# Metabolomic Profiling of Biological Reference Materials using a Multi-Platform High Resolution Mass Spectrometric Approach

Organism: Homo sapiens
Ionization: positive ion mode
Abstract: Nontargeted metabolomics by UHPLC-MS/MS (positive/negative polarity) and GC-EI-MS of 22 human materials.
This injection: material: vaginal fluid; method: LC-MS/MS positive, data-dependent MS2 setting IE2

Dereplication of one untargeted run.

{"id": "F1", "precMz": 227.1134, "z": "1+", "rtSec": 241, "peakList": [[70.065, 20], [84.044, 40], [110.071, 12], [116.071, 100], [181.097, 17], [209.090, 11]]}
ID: Likely formula C9H14N4O3 ([M+H]+, ion C9H15N4O3+). Confidence 0.97.
Structure candidates for C9H14N4O3 [M+H]+, most likely first: Alanylhistidine, CC(N)C(=O)NC(Cc1cnc[nH]1)C(=O)O (27%); Carnosine, NCCC(=O)NC(Cc1cnc[nH]1)C(=O)O (3%); none of these (70%)
Peak formulas, by exact mass: 70.065 C4H8N+ (loss of C5H7N3O3); 84.044 C4H6NO+ (loss of C5H9N3O2); 110.071 C5H8N3+ (loss of C4H7NO3); 116.071 C5H10NO2+ (loss of C4H5N3O)

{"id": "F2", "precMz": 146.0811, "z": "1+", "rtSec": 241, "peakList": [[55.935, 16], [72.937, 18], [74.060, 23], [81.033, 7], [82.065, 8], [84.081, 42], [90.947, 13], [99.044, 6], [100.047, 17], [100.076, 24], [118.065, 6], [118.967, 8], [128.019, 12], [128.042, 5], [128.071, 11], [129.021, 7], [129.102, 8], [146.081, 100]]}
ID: Ion formula C6H12NO3+; adduct and structure open. Confidence 0.99.
Structure candidates for C6H11NO3 [M+H]+, most likely first: O=C(O)C1CCC(O)CN1 (4%); 4-hydroxy-5-methylpyrrolidine-3-carboxylic acid, CC1NCC(C(=O)O)C1O (4%); 3,4-dihydroxy-3,5-dimethylpyrrolidin-2-one, CC1NC(=O)C(C)(O)C1O (3%); none of these (89%)
Peak formulas, by exact mass: 74.060 C3H8NO+ (loss of C3H4O2); 81.033 C5H5O+ (loss of CH7NO2); 82.065 C5H8N+ (loss of CH2O2 + H2O); 84.081 C5H10N+ (loss of CH2O3); 99.044 C5H7O2+ (loss of CH5NO); 100.076 C5H10NO+ (loss of CH2O2); 128.071 C6H10NO2+ (loss of H2O); 146.081 C6H12NO3+ precursor

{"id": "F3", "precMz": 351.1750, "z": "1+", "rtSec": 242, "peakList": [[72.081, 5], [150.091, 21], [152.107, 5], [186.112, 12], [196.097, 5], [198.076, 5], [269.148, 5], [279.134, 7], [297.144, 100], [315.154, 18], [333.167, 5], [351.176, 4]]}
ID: Likely formula C14H26N2O8 ([M+H]+, ion C14H27N2O8+). Likely class: Carboxylic acids and derivatives. Confidence 0.86.
Peak formulas, by exact mass: 72.081 C4H10N+; 150.091 C9H12NO+; 152.107 C9H14NO+ (loss of C5H13NO7); 186.112 C9H16NO3+ (loss of C5H11NO5); 269.148 C13H21N2O4+ (loss of CH6O4); 279.134 C14H19N2O4+ (loss of H8O4); 297.144 C14H21N2O5+ (loss of 3 H2O); 315.154 C14H23N2O6+ (loss of 2 H2O); 351.176 C14H27N2O8+ precursor

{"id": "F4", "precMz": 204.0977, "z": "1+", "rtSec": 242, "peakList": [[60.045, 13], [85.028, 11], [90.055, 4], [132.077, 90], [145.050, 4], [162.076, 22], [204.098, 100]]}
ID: Likely formula C7H13N3O4 ([M+H]+, ion C7H14N3O4+). Likely class: Carboxylic acids and derivatives. Confidence 0.93.
Structure candidates for C7H13N3O4 [M+H]+, most likely first: 2-[2-[carbamimidoyl(methyl)amino]acetyl]oxypropanoic acid, CC(OC(=O)CN(C)C(=N)N)C(=O)O (45%); [2-[carbamimidoyl(methyl)amino]acetyl] 2-hydroxypropanoate, CC(O)C(=O)OC(=O)CN(C)C(=N)N (4%); none of these (51%)
Peak formulas, by exact mass: 60.045 C2H6NO+ (loss of C5H8N2O3); 85.028 C4H5O2+ (loss of C3H9N3O2); 90.055 C3H8NO2+ (loss of C4H6N2O2); 132.077 C4H10N3O2+ (loss of C3H4O2); 145.050 C6H9O4+ (loss of CH5N3); 162.076 C6H12NO4+ (loss of CH2N2); 204.098 C7H14N3O4+ precursor

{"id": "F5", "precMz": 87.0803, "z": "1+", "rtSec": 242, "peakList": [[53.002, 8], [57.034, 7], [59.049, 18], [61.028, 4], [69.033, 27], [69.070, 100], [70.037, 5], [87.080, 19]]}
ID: Likely formula C5H10O ([M+H]+, ion C5H11O+). Likely class: Organooxygen compounds. Confidence 0.92.
Structure candidates for C5H10O [M+H]+, most likely first: 2-methyl-3-buten-2-ol, C=CC(C)(C)O (27%); Cyclopentanol, OC1CCCC1 (8%); 2-Pentanone, CCCC(C)=O (3%); Isovaleraldehyde, CC(C)CC=O (3%); 2-methylbutanal, CCC(C)C=O (3%); none of these (56%)
Peak formulas, by exact mass: 57.034 C3H5O+ (loss of C2H6); 59.049 C3H7O+ (loss of C2H4); 69.070 C5H9+ (loss of H2O); 87.080 C5H11O+ precursor

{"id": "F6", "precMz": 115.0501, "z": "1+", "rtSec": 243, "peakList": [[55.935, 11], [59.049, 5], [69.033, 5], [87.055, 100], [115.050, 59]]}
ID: Likely formula C4H6N2O2 ([M+H]+, ion C4H7N2O2+). Confidence 0.96.
Structure candidates for C4H6N2O2 [M+H]+, most likely first: 2,5-Diketopiperazine, OC1=NCC(O)=NC1 (7%); Dioxy-creatinine, CN1CC(O)=NC1=O (7%); none of these (86%)
Peak formulas, by exact mass: 59.049 C3H7O+ (loss of CN2O); 87.055 C3H7N2O+ (loss of CO); 115.050 C4H7N2O2+ precursor

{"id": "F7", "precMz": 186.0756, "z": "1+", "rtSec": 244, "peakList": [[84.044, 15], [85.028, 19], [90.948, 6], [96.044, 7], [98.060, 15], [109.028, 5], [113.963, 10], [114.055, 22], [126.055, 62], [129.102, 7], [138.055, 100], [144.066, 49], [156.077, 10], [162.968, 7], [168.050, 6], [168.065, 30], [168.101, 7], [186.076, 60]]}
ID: Ion formula C8H12NO4+; adduct and structure open. Likely class: Organooxygen compounds. Confidence 1.00.
Peak formulas, by exact mass: 84.044 C4H6NO+ (loss of C4H6O3); 85.028 C4H5O2+ (loss of C4H7NO2); 96.044 C5H6NO+ (loss of C3H6O3); 98.060 C5H8NO+ (loss of C3H4O3); 109.028 C6H5O2+ (loss of C2H7NO2); 114.055 C5H8NO2+ (loss of C3H4O2); 126.055 C6H8NO2+ (loss of C2H4O2); 138.055 C7H8NO2+ (loss of CH4O2); 144.066 C6H10NO3+ (loss of C2H2O); 168.065 C8H10NO3+ (loss of H2O); 186.076 C8H12NO4+ precursor

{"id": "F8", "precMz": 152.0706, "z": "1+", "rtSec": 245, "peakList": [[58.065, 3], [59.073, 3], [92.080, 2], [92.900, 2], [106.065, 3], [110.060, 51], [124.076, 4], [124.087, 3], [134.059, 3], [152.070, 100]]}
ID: Ion formula C8H10NO2+; adduct and structure open. Confidence 1.00.
Peak formulas, by exact mass: 106.065 C7H8N+ (loss of CH2O2); 110.060 C6H8NO+ (loss of C2H2O); 124.076 C7H10NO+ (loss of CO); 134.059 C8H8NO+ (loss of H2O); 152.070 C8H10NO2+ precursor

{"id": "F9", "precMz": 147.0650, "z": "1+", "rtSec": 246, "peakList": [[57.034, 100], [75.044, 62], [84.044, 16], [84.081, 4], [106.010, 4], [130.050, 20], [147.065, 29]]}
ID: Ion formula C6H11O4+; adduct and structure open. Confidence 0.99.
Peak formulas, by exact mass: 57.034 C3H5O+ (loss of C3H6O3); 75.044 C3H7O2+ (loss of C3H4O2); 147.065 C6H11O4+ precursor

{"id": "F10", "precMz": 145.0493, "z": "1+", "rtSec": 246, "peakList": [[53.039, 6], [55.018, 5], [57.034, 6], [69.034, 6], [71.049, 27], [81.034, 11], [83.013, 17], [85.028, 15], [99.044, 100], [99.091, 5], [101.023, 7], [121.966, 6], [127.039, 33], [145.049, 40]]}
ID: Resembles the [M+H-H2O]+ spectrum of Monomethyl glutaric acid (COC(=O)CCCC(=O)O, m/z 129.0546); the precursor differs by +O. Ion formula C6H9O4+. The link is tentative.
Peak formulas, by exact mass: 53.039 C4H5+ (loss of C2H4O4); 55.018 C3H3O+ (loss of C3H6O3); 57.034 C3H5O+ (loss of C3H4O3); 69.034 C4H5O+ (loss of C2H4O3); 71.049 C4H7O+ (loss of C2H2O3); 81.034 C5H5O+ (loss of CH2O2 + H2O); 85.028 C4H5O2+ (loss of C2H4O2); 99.044 C5H7O2+ (loss of CH2O2); 101.023 C4H5O3+ (loss of C2H4O); 127.039 C6H7O3+ (loss of H2O); 145.049 C6H9O4+ precursor

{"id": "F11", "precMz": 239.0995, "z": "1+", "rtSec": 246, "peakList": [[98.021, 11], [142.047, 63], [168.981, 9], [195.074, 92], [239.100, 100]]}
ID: Likely formula C9H16N2O4 ([M+Na]+, ion C9H16N2NaO4+). Likely class: Carboxylic acids and derivatives. Confidence 0.99.
Structure candidates for C9H16N2O4 [M+Na]+, most likely first: H-thr-pro-oh, CC(O)C(N)C(=O)N1CCCC1C(=O)O (45%); prolylthreonine, CC(O)C(NC(=O)C1CCCN1)C(=O)O (7%); none of these (48%)
Peak formulas, by exact mass: 98.021 C2H5NNaO2+ (loss of C7H11NO2); 142.047 C4H9NNaO3+ (loss of C5H7NO); 195.074 C7H12N2NaO3+ (loss of C2H4O); 239.100 C9H16N2NaO4+ precursor

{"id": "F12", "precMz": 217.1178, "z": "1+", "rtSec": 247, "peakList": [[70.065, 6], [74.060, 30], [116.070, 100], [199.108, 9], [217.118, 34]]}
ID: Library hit: H-thr-pro-oh; C9H16N2O4; [M+H]+; CC(O)C(N)C(=O)N1CCCC1C(=O)O. (Organic acids and derivatives > Carboxylic acids and derivatives).
Peak formulas, by exact mass: 70.065 C4H8N+ pyrrolinium (proline/pyrrolidine immonium); 74.060 C3H8NO+ (loss of C6H9NO3); 116.070 C5H10NO2+ (loss of C4H7NO2); 199.108 C9H15N2O3+ (loss of H2O); 217.118 C9H17N2O4+ precursor
